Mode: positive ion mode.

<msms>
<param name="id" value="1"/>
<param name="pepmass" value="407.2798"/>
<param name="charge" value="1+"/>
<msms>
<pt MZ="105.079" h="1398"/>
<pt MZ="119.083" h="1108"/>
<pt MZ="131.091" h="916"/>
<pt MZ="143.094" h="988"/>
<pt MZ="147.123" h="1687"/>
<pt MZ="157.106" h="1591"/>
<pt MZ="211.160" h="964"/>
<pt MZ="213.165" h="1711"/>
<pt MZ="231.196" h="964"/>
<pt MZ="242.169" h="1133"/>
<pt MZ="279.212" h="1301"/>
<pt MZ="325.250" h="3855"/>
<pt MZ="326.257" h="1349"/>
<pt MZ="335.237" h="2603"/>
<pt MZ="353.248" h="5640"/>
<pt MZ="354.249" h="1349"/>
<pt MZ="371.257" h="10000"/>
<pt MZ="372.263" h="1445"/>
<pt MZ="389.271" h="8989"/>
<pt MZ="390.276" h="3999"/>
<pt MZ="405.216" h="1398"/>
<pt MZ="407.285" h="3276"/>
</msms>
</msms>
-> Ion formula C24H39O5+; adduct and structure open. Class: Steroids and steroid derivatives. (p = 0.99). RT = 238 s.
Fragment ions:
389.271 C24H37O4+ (loss of H2O)
371.257 C24H35O3+ (loss of 2 H2O)
353.248 C24H33O2+ (loss of 3 H2O)
335.237 C24H31O+ (loss of H8O4)
279.212 C21H27+
231.196 C13H27O3+
213.165 C16H21+

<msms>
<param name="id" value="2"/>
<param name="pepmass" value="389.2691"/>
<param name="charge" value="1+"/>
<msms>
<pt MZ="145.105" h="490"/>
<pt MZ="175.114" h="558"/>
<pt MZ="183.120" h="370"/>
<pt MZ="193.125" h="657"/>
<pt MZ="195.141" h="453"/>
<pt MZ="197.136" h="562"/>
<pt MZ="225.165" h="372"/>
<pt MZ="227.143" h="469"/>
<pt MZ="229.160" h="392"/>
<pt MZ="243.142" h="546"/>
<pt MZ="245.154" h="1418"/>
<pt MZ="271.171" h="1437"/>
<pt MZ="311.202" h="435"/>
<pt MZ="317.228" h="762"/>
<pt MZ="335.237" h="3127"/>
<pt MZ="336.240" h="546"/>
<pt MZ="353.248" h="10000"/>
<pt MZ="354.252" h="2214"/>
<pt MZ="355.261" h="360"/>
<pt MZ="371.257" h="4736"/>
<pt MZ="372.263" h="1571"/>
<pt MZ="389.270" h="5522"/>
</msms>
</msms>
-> Ion formula C24H37O4+; adduct and structure open. Class: Steroids and steroid derivatives. (p = 1.00). RT = 253 s.
Fragment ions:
389.270 C24H37O4+ precursor
371.257 C24H35O3+ (loss of H2O)
353.248 C24H33O2+ (loss of 2 H2O)
335.237 C24H31O+ (loss of 3 H2O)
317.228 C24H29+ (loss of H8O4)
311.202 C21H27O2+ (loss of C3H10O2)
271.171 C18H23O2+
245.154 C16H21O2+
227.143 C16H19O+

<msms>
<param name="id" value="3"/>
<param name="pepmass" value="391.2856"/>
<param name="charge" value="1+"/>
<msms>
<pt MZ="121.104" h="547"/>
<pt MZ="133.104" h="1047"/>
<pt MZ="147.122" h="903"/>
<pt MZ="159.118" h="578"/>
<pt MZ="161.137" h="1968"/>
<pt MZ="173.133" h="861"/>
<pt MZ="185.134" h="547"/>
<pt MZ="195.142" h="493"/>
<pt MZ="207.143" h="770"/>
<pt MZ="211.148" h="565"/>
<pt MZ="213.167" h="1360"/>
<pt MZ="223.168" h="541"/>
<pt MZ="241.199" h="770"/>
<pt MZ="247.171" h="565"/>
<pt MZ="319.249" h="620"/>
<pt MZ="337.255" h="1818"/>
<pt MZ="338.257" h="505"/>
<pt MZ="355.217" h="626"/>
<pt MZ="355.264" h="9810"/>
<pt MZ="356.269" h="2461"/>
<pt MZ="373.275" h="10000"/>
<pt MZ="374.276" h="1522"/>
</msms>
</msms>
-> C24H40O5, [M+H-H2O]+: cholic acid or an isomer (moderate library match). CC(CCC(=O)O)C1CCC2C3C(O)CC4CC(O)CCC4(C)C3CC(O)C12C. Belongs to Steroids and steroid derivatives. RT = 251 s.
Fragment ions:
373.275 C24H37O3+ (loss of H2O)
355.264 C24H35O2+ (loss of 2 H2O)
337.255 C24H33O+ (loss of 3 H2O)
247.171 C16H23O2+
211.148 C16H19+
185.134 C14H17+
173.133 C13H17+
159.118 C12H15+

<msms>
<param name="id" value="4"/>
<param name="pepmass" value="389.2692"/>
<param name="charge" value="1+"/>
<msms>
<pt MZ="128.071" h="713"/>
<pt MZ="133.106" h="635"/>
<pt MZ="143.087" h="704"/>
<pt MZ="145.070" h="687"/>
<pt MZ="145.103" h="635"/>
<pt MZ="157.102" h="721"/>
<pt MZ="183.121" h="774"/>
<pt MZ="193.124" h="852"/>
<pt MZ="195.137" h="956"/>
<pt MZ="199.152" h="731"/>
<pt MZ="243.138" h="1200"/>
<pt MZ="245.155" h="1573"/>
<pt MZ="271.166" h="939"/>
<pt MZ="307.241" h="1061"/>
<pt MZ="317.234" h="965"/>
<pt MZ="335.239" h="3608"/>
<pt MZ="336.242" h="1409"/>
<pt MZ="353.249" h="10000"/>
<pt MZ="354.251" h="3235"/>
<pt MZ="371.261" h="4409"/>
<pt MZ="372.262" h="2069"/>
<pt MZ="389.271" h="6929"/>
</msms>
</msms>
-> Ion formula C24H37O4+; adduct and structure open. Class: Steroids and steroid derivatives. (p = 1.00). RT = 254 s.
Fragment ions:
389.271 C24H37O4+ precursor
371.261 C24H35O3+ (loss of H2O)
353.249 C24H33O2+ (loss of 2 H2O)
335.239 C24H31O+ (loss of 3 H2O)
307.241 C23H31+ (loss of CH6O4)
245.155 C16H21O2+
243.138 C16H19O2+
195.137 C12H19O2+
193.124 C12H17O2+
157.102 C12H13+
143.087 C11H11+

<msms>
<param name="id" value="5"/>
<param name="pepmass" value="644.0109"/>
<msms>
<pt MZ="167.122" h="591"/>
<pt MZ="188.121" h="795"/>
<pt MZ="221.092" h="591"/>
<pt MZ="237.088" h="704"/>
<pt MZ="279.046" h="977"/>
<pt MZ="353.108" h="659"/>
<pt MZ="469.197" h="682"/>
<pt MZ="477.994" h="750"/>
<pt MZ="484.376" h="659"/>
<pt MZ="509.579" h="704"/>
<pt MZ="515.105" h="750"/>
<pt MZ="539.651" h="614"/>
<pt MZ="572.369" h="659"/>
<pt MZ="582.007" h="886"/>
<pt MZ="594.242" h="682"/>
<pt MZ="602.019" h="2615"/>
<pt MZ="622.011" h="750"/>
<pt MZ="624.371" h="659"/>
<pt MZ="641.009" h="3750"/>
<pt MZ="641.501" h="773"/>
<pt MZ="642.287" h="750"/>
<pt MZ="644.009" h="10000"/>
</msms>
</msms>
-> No confident match or formula. RT = 188 s

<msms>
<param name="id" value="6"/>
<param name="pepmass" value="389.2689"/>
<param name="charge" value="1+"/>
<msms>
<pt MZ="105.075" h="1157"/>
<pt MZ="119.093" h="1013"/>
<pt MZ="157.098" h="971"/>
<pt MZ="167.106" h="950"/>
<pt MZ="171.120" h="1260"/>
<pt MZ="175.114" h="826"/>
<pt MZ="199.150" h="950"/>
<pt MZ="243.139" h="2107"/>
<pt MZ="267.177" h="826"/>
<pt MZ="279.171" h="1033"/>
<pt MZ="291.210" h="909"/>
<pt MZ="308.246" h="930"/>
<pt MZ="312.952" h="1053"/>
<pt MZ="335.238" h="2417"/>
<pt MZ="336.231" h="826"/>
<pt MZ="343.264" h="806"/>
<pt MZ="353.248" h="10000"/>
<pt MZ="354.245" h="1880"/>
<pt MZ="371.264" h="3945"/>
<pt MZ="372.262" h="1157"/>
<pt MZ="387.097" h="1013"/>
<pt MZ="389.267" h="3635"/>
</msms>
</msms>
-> Ion formula C24H37O4+; adduct and structure open. Class: Steroids and steroid derivatives. (p = 1.00). RT = 255 s.
Candidates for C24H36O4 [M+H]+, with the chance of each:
3,12-Diketocholanic acid, CC(CCC(=O)O)C1CCC2C3CCC4CC(=O)CCC4(C)C3CC(=O)C12C: 0.10
not listed: 0.90
Fragment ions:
389.267 C24H37O4+ precursor
353.248 C24H33O2+ (loss of 2 H2O)
343.264 C23H35O2+ (loss of CH2O2)
335.238 C24H31O+ (loss of 3 H2O)
291.210 C22H27+ (loss of C2H10O4)
243.139 C16H19O2+
199.150 C15H19+
167.106 C10H15O2+

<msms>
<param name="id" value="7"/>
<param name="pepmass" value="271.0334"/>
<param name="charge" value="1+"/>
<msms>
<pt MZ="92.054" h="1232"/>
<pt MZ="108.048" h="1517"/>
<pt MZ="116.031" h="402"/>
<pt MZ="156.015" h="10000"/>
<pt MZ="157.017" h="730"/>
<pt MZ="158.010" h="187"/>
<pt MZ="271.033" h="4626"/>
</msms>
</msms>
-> [M+H]+, C9H10N4O2S2, Cc1nnc(NS(=O)(=O)c2ccc(N)cc2)s1, sulfamethizole [level 2]. Compound class: Benzene and substituted derivatives. RT = 134 s.
Fragment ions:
271.033 C9H11N4O2S2+ precursor
158.010 C6H8NS2+

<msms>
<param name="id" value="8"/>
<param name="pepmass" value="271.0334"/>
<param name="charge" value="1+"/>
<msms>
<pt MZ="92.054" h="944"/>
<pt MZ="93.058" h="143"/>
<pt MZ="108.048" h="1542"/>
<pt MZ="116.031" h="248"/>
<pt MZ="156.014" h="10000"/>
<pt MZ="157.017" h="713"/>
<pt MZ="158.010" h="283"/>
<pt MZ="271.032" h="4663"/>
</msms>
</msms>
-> C9H10N4O2S2, seen as [M+H]+. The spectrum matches sulfamethizole, n1nc(NS(=O)(=O)c2ccc(N)cc2)sc1C (MSI level 2). Compound class: Benzene and substituted derivatives. RT = 133 s.
Fragment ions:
271.032 C9H11N4O2S2+ precursor
158.010 C6H8NS2+

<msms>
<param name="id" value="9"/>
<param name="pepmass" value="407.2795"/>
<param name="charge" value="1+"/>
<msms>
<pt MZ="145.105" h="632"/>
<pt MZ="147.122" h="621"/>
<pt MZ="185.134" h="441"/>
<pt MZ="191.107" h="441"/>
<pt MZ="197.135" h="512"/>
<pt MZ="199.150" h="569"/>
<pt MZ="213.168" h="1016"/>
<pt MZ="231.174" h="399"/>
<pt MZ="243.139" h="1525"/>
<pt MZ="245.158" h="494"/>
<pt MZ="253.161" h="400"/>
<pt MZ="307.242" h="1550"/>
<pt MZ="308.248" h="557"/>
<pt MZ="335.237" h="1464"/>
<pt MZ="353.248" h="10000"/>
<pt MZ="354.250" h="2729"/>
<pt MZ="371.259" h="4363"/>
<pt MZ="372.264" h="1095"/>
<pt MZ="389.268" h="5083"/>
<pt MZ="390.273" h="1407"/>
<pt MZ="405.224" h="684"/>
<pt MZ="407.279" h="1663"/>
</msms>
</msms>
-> C24H38O5, [M+H]+: 3-alpha-7-beta-12-keto or an isomer (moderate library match). CC(CCC(=O)O)C1CCC2C3C(O)CC4CC(O)CCC4(C)C3CC(=O)C12C. Class: Lipids and lipid-like molecules / Steroids and steroid derivatives. RT = 254 s.
Fragment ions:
407.279 C24H39O5+ precursor
389.268 C24H37O4+ (loss of H2O)
371.259 C24H35O3+ (loss of 2 H2O)
353.248 C24H33O2+ (loss of 3 H2O)
335.237 C24H31O+ (loss of H8O4)
307.242 C23H31+
231.174 C16H23O+
199.150 C15H19+
191.107 C12H15O2+

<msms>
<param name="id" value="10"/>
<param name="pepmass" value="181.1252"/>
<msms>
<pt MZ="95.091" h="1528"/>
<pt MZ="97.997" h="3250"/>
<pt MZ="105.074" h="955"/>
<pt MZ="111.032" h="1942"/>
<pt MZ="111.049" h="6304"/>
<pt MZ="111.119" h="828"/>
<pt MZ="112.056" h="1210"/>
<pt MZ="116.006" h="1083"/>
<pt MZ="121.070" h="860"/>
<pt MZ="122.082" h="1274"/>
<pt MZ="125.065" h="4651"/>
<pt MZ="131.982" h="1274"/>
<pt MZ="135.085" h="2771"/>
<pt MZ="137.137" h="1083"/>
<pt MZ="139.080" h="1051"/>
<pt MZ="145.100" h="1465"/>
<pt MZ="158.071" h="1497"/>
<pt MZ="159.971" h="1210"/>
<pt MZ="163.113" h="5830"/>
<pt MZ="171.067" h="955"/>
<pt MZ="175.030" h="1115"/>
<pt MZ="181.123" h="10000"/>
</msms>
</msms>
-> No confident match or formula. RT = 249 s

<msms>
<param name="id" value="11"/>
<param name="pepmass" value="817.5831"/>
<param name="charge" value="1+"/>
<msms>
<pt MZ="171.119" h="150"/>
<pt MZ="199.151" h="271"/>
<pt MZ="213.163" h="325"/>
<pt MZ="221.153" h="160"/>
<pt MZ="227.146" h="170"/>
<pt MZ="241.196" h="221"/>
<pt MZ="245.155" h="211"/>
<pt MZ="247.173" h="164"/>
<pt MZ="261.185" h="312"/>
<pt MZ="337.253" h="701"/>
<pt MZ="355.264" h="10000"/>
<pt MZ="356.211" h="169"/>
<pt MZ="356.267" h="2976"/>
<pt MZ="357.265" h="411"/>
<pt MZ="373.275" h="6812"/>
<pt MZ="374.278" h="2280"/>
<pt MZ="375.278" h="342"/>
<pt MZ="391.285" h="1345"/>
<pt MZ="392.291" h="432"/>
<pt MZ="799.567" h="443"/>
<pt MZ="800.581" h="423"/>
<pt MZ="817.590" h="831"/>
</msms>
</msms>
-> Ion formula C48H81O10+; adduct and structure open. Class: Steroids and steroid derivatives. (p = 1.00). RT = 236 s.
Candidates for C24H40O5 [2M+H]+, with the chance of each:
cholic acid, CC(CCC(=O)O)C1CCC2C3C(O)CC4CC(O)CCC4(C)C3CC(O)C12C: 0.30
not listed: 0.70
Fragment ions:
817.590 C48H81O10+ precursor
799.567 C48H79O9+ (loss of H2O)
391.285 C24H39O4+
373.275 C24H37O3+
357.265 C20H37O5+
355.264 C24H35O2+
337.253 C24H33O+

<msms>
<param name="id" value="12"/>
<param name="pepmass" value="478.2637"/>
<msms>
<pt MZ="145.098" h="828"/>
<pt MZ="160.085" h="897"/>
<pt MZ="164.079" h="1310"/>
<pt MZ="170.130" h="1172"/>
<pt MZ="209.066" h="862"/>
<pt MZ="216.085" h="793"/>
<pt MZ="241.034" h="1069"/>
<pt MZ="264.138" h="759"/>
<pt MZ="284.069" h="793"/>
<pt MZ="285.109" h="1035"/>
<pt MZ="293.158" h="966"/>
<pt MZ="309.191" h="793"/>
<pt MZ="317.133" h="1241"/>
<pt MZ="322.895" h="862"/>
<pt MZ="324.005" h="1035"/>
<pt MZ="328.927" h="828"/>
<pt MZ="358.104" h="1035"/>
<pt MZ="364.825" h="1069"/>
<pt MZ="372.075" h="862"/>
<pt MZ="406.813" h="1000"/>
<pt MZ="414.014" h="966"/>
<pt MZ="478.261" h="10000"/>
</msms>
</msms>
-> Not annotated. RT = 138 s

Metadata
Source: Homo sapiens
Mass spectrometer: impact
Sample: material: feces; clinical group: healthy; method: C18 reverse phase, ESI positive, Maxis Impact HD; extract: ethanol-water (9:1); time: day 18
Data set: Malawi Legume Study
